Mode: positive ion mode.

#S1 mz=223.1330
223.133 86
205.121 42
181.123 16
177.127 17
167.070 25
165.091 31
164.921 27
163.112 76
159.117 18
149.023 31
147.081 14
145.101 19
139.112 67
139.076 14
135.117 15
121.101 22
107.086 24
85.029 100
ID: Composition C13H19O3+; not identified further. RT = 1.1 min.
Annotated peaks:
85.029 = C4H5O2+ (loss of C9H14O)
107.086 = C8H11+ (loss of C5H8O3)
135.117 = C10H15+ (loss of C3H4O3)
139.076 = C8H11O2+ (loss of C5H8O)
139.112 = C9H15O+ (loss of C4H4O2)
145.101 = C11H13+ (loss of C2H6O3)
147.081 = C10H11O+ (loss of C3H8O2)
159.117 = C12H15+ (loss of CH2O2 + H2O)
163.112 = C11H15O+ (loss of C2H4O2)
165.091 = C10H13O2+ (loss of C3H6O)
167.070 = C9H11O3+ (loss of C4H8)
177.127 = C12H17O+ (loss of CH2O2)
181.123 = C11H17O2+ (loss of C2H2O)
223.133 = precursor

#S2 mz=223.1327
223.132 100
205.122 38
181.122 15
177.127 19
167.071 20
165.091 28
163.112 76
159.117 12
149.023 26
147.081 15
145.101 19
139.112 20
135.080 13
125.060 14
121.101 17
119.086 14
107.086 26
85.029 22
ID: Not annotated. RT = 6.0 min

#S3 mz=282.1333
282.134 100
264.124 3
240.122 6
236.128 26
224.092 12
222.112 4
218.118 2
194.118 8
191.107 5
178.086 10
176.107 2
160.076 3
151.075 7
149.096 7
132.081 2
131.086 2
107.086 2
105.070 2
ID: C14H20NO5+; most likely C14H19NO5 as [M+H]+. No structure assigned. Likely class: Carboxylic acids and derivatives. RT = 1.8 min.
Ranked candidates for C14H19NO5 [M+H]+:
CC(=O)C=CC=C(C)C1CNC(C(=O)O)C1CC(=O)O (in silico) (0.22)
not listed (0.78)
Annotated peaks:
105.070 = C8H9+ (loss of C6H11NO5)
107.086 = C8H11+ (loss of C6H9NO5)
131.086 = C10H11+ (loss of C4H9NO5)
132.081 = C9H10N+ (loss of C5H10O5)
149.096 = C10H13O+ (loss of C4H7NO4)
151.075 = C9H11O2+ (loss of C5H9NO3)
160.076 = C10H10NO+ (loss of C4H10O4)
176.107 = C11H14NO+ (loss of C3H6O4)
178.086 = C10H12NO2+ (loss of C4H8O3)
191.107 = C12H15O2+ (loss of C2H5NO3)
194.118 = C11H16NO2+ (loss of C3H4O3)
218.118 = C13H16NO2+ (loss of CH2O2 + H2O)
222.112 = C12H16NO3+ (loss of C2H4O2)
224.092 = C11H14NO4+ (loss of C3H6O)
236.128 = C13H18NO3+ (loss of CH2O2)
264.124 = C14H18NO4+ (loss of H2O)
282.134 = precursor

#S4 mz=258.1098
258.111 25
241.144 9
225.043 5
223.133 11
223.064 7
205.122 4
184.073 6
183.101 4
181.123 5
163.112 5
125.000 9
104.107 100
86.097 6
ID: Composition C8H21NO6P+; not identified further. Likely class: Glycerophospholipids. RT = 1.1 min.
Annotated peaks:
86.097 = C5H12N+ (loss of C3H9O6P)
104.107 = C5H14NO+ (loss of C3H7O5P)
125.000 = C2H6O4P+ (loss of C6H15NO2)
184.073 = C5H15NO4P+ (loss of C3H6O2)
258.111 = precursor

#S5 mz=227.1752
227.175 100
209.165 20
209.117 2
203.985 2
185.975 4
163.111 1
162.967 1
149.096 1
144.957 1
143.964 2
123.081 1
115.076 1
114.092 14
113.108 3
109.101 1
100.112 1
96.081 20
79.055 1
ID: Composition C12H23N2O2+; not identified further. RT = 2.5 min.
Annotated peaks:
79.055 = C6H7+ (loss of C6H16N2O2)
96.081 = C6H10N+ (loss of C6H13NO2)
100.112 = C6H14N+ (loss of C6H9NO2)
109.101 = C8H13+ (loss of C4H10N2O2)
113.108 = C6H13N2+ (loss of C6H10O2)
114.092 = C6H12NO+ (loss of C6H11NO)
115.076 = C6H11O2+ (loss of C6H12N2)
123.081 = C8H11O+ (loss of C4H12N2O)
149.096 = C10H13O+ (loss of C2H10N2O)
209.165 = C12H21N2O+ (loss of H2O)
227.175 = precursor

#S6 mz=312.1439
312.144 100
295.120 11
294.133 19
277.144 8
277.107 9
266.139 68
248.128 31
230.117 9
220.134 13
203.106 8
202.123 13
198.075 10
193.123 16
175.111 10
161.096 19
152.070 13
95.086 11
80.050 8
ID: C15H22NO6+; most likely C15H21NO6 as [M+H]+. No structure assigned. Likely class: Carboxylic acids and derivatives. RT = 4.4 min.
Ranked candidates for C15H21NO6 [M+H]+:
Domoic acid, CC(=CC=CC(C)C(=O)O)C1CNC(C(=O)O)C1CC(=O)O (0.49)
not listed (0.51)
Annotated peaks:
80.050 = C5H6N+
95.086 = C7H11+
152.070 = C8H10NO2+ (loss of C7H12O4)
161.096 = C11H13O+ (loss of C4H9NO5)
193.123 = C12H17O2+ (loss of C3H5NO4)
202.123 = C13H16NO+ (loss of C2H6O5)
220.134 = C13H18NO2+ (loss of C2H4O4)
266.139 = C14H20NO4+ (loss of CH2O2)
277.107 = C15H17O5+ (loss of H2O + NH3)
312.144 = precursor

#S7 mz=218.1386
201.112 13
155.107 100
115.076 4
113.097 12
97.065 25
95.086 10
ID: Composition C10H20NO4+; not identified further. RT = 5.5 min.
Annotated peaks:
95.086 = C7H11+ (loss of C3H9NO4)
97.065 = C6H9O+ (loss of C4H11NO3)
113.097 = C7H13O+ (loss of C3H7NO3)
115.076 = C6H11O2+ (loss of C4H9NO2)
155.107 = C9H15O2+ (loss of CH5NO2)
201.112 = C10H17O4+ (loss of NH3)

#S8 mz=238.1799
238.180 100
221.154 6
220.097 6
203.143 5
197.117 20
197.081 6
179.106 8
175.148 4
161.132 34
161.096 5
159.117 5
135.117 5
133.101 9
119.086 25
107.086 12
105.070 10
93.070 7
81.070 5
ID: Composition C14H24NO2+; not identified further. RT = 5.4 min.
Annotated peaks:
81.070 = C6H9+ (loss of C8H15NO2)
93.070 = C7H9+ (loss of C7H15NO2)
105.070 = C8H9+ (loss of C6H15NO2)
107.086 = C8H11+ (loss of C6H13NO2)
119.086 = C9H11+ (loss of C5H13NO2)
133.101 = C10H13+ (loss of C4H11NO2)
135.117 = C10H15+ (loss of C4H9NO2)
159.117 = C12H15+ (loss of C2H9NO2)
161.096 = C11H13O+ (loss of C3H11NO)
161.132 = C12H17+ (loss of C2H7NO2)
175.148 = C13H19+ (loss of CH5NO2)
203.143 = C14H19O+ (loss of H2O + NH3)
221.154 = C14H21O2+ (loss of NH3)
238.180 = precursor

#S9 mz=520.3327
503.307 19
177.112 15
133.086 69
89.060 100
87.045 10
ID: Neutral formula C22H46O12 ([M+NH4]+); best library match undecaethylene glycol, SMILES OCCOCCOCCOCCOCCOCCOCCOCCOCCOCCOCCO. Compound class: Organic oxygen compounds > Organooxygen compounds. RT = 5.7 min.
Annotated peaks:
87.045 = C4H7O2+
89.060 = C4H9O2+ (piece *CCOCCO)
133.086 = C6H13O3+ (piece *CCOCCOCCO)
177.112 = C8H17O4+ (piece *CCOCCOCCOCCO)
503.307 = C22H47O12+ (loss of NH3)

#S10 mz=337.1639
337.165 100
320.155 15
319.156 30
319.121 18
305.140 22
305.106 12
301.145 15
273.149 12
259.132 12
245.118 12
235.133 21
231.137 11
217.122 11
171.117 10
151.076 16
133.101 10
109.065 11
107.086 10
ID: Composition C18H25O6+; not identified further. RT = 1.0 min.
Annotated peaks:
107.086 = C8H11+
109.065 = C7H9O+
133.101 = C10H13+
151.076 = C9H11O2+ (loss of C9H14O4)
171.117 = C13H15+ (loss of C5H10O6)
217.122 = C14H17O2+ (loss of C4H8O4)
245.118 = C15H17O3+ (loss of C3H8O3)
273.149 = C17H21O3+ (loss of CH2O2 + H2O)
301.145 = C18H21O4+ (loss of 2 H2O)
305.140 = C17H21O5+ (loss of CH4O)
319.156 = C18H23O5+ (loss of H2O)
337.165 = precursor

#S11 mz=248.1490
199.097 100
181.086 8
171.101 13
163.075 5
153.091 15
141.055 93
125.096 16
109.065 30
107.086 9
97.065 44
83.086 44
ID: C11H22NO5+; most likely C11H18O5 as [M+NH4]+. No structure assigned. RT = 6.0 min.
Annotated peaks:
83.086 = C6H11+ (loss of C5H11NO5)
97.065 = C6H9O+ (loss of C5H13NO4)
107.086 = C8H11+ (loss of C3H11NO5)
109.065 = C7H9O+ (loss of C4H13NO4)
125.096 = C8H13O+ (loss of C3H9NO4)
153.091 = C9H13O2+ (loss of C2H9NO3)
163.075 = C10H11O2+ (loss of CH11NO3)
171.101 = C9H15O3+ (loss of C2H7NO2)
181.086 = C10H13O3+ (loss of CH9NO2)
199.097 = C10H15O4+ (loss of CH7NO)

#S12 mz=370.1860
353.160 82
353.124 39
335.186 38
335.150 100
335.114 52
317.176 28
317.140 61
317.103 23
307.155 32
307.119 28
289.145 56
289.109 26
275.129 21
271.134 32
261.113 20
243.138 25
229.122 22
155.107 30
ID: C18H28NO7+; most likely C18H24O7 as [M+NH4]+. No structure assigned. RT = 1.1 min.
Annotated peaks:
155.107 = C9H15O2+
229.122 = C15H17O2+ (loss of C3H11NO5)
243.138 = C16H19O2+ (loss of C2H9NO5)
261.113 = C15H17O4+ (loss of C3H11NO3)
271.134 = C17H19O3+ (loss of CH9NO4)
275.129 = C16H19O4+ (loss of C2H9NO3)
289.109 = C16H17O5+ (loss of C2H11NO2)
289.145 = C17H21O4+ (loss of CH7NO3)
307.119 = C16H19O6+ (loss of C2H9NO)
307.155 = C17H23O5+ (loss of CH5NO2)
317.140 = C18H21O5+ (loss of 2 H2O + NH3)
335.150 = C18H23O6+ (loss of H2O + NH3)
353.160 = C18H25O7+ (loss of NH3)

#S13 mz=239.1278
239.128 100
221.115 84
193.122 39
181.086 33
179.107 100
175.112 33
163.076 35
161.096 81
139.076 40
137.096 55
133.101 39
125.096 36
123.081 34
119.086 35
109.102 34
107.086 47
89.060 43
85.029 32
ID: C13H19O4+; most likely C13H18O4 as [M+H]+. No structure assigned. RT = 1.1 min.
Annotated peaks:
85.029 = C4H5O2+ (loss of C9H14O2)
89.060 = C4H9O2+ (loss of C9H10O2)
107.086 = C8H11+ (loss of C5H8O4)
109.102 = C8H13+ (loss of C5H6O4)
119.086 = C9H11+ (loss of C4H8O4)
123.081 = C8H11O+ (loss of C5H8O3)
125.096 = C8H13O+ (loss of C5H6O3)
133.101 = C10H13+ (loss of C3H6O4)
137.096 = C9H13O+ (loss of C4H6O3)
139.076 = C8H11O2+ (loss of C5H8O2)
161.096 = C11H13O+ (loss of C2H6O3)
163.076 = C10H11O2+ (loss of C3H8O2)
175.112 = C12H15O+ (loss of CH2O2 + H2O)
179.107 = C11H15O2+ (loss of C2H4O2)
181.086 = C10H13O3+ (loss of C3H6O)
193.122 = C12H17O2+ (loss of CH2O2)
239.128 = precursor

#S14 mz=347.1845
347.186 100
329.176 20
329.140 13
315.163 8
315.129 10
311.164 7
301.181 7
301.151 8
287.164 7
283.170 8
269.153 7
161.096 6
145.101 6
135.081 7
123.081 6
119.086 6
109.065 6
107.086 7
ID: Composition C20H27O5+; not identified further. RT = 1.0 min.
Annotated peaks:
107.086 = C8H11+
109.065 = C7H9O+
119.086 = C9H11+
123.081 = C8H11O+
135.081 = C9H11O+
145.101 = C11H13+
161.096 = C11H13O+ (loss of C9H14O4)
283.170 = C19H23O2+ (loss of CH2O2 + H2O)
287.164 = C18H23O3+ (loss of C2H4O2)
301.181 = C19H25O3+ (loss of CH2O2)
311.164 = C20H23O3+ (loss of 2 H2O)
329.176 = C20H25O4+ (loss of H2O)
347.186 = precursor

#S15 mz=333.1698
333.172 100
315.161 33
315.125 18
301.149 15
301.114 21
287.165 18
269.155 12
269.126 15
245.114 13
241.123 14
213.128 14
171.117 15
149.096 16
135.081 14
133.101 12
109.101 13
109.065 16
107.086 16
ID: Composition C19H25O5+; not identified further. RT = 1.1 min.
Annotated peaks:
107.086 = C8H11+
109.065 = C7H9O+
109.101 = C8H13+
133.101 = C10H13+
135.081 = C9H11O+ (loss of C10H14O4)
149.096 = C10H13O+ (loss of C9H12O4)
171.117 = C13H15+ (loss of C6H10O5)
213.128 = C15H17O+ (loss of C4H8O4)
241.123 = C16H17O2+ (loss of C3H8O3)
269.155 = C18H21O2+ (loss of CH2O2 + H2O)
287.165 = C18H23O3+ (loss of CH2O2)
315.161 = C19H23O4+ (loss of H2O)
333.172 = precursor

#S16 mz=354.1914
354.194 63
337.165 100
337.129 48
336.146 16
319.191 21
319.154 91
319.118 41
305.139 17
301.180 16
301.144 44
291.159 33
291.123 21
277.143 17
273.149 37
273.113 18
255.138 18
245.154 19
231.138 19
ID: C18H28NO6+; most likely C18H24O6 as [M+NH4]+. No structure assigned. RT = 1.0 min.
Annotated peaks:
245.154 = C16H21O2+ (loss of C2H7NO4)
273.113 = C16H17O4+ (loss of C2H11NO2)
273.149 = C17H21O3+ (loss of CH7NO3)
277.143 = C16H21O4+ (loss of C2H7NO2)
291.123 = C16H19O5+ (loss of C2H9NO)
291.159 = C17H23O4+ (loss of CH5NO2)
301.144 = C18H21O4+ (loss of 2 H2O + NH3)
305.139 = C17H21O5+ (loss of CH7NO)
319.154 = C18H23O5+ (loss of H2O + NH3)
337.165 = C18H25O6+ (loss of NH3)
354.194 = precursor

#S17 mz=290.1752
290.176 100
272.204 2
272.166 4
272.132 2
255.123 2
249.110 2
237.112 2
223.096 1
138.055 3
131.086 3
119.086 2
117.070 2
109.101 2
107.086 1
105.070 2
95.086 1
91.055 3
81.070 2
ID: Composition C17H24NO3+; not identified further. RT = 0.9 min.
Annotated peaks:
81.070 = C6H9+
91.055 = C7H7+ (loss of C10H17NO3)
95.086 = C7H11+ (loss of C10H13NO3)
105.070 = C8H9+ (loss of C9H15NO3)
107.086 = C8H11+ (loss of C9H13NO3)
109.101 = C8H13+ (loss of C9H11NO3)
117.070 = C9H9+ (loss of C8H15NO3)
119.086 = C9H11+ (loss of C8H13NO3)
131.086 = C10H11+ (loss of C7H13NO3)
138.055 = C7H8NO2+ (loss of C10H16O)
272.166 = C17H22NO2+ (loss of H2O)
290.176 = precursor

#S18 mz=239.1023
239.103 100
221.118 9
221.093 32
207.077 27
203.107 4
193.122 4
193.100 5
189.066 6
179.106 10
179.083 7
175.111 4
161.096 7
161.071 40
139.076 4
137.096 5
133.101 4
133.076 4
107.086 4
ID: C11H15N2O4+; most likely C11H14N2O4 as [M+H]+. No structure assigned. RT = 5.5 min.
Ranked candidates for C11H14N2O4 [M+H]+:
3-[5-(3-methoxy-3-oxopropyl)pyrazin-2-yl]propanoic acid, COC(=O)CCc1cnc(CCC(=O)O)cn1 (0.17)
not listed (0.83)
Annotated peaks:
107.086 = C8H11+ (loss of C3H4N2O4)
133.076 = C8H9N2+ (loss of C3H6O4)
133.101 = C10H13+ (loss of CH2N2O4)
137.096 = C9H13O+ (loss of C2H2N2O3)
139.076 = C8H11O2+ (loss of C3H4N2O2)
161.071 = C9H9N2O+ (loss of C2H6O3)
179.083 = C9H11N2O2+ (loss of C2H4O2)
189.066 = C10H9N2O2+ (loss of CH6O2)
207.077 = C10H11N2O3+ (loss of CH4O)
221.093 = C11H13N2O3+ (loss of H2O)
239.103 = precursor

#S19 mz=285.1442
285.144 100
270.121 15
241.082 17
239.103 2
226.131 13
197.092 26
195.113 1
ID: Putatively Palythene (C13H20N2O5, [M+H]+): C(O)C1(O)CC(=NCC(=O)O)C(OC)=C(NC=CC)C1 Could also be CCC=NC1=C(OC)C(=NCC(=O)O)CC(O)(CO)C1. Class: Carboxylic acids and derivatives. RT = 1.5 min.
Annotated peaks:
195.113 = C10H15N2O2+ (loss of C3H6O3)
197.092 = C9H13N2O3+ (loss of C4H8O2)
226.131 = C11H18N2O3+•
239.103 = C11H15N2O4+ (loss of C2H6O)
241.082 = C10H13N2O5+ (loss of C3H8)
270.121 = C12H18N2O5+•
285.144 = precursor

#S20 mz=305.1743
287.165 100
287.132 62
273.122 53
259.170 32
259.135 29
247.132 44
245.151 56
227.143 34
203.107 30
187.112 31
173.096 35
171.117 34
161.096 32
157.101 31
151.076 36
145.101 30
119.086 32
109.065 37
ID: Composition C18H25O4+; not identified further. RT = 1.0 min.
Annotated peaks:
109.065 = C7H9O+ (loss of C11H16O3)
119.086 = C9H11+ (loss of C9H14O4)
145.101 = C11H13+ (loss of C7H12O4)
151.076 = C9H11O2+ (loss of C9H14O2)
157.101 = C12H13+ (loss of C6H12O4)
161.096 = C11H13O+ (loss of C7H12O3)
171.117 = C13H15+ (loss of C5H10O4)
173.096 = C12H13O+ (loss of C6H12O3)
187.112 = C13H15O+ (loss of C5H10O3)
203.107 = C13H15O2+ (loss of C5H10O2)
259.170 = C17H23O2+ (loss of CH2O2)
287.165 = C18H23O3+ (loss of H2O)

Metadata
Source given for the study: environmental samples
Acquired on: Q Exactive
Preparation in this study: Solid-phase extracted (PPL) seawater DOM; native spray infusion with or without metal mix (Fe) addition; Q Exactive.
Run details: method: native electrospray, Q Exactive; treatment: metal mix added; setting: California Current Ecosystem surface seawater; material: surface seawater DOM (PPL extract)
Title: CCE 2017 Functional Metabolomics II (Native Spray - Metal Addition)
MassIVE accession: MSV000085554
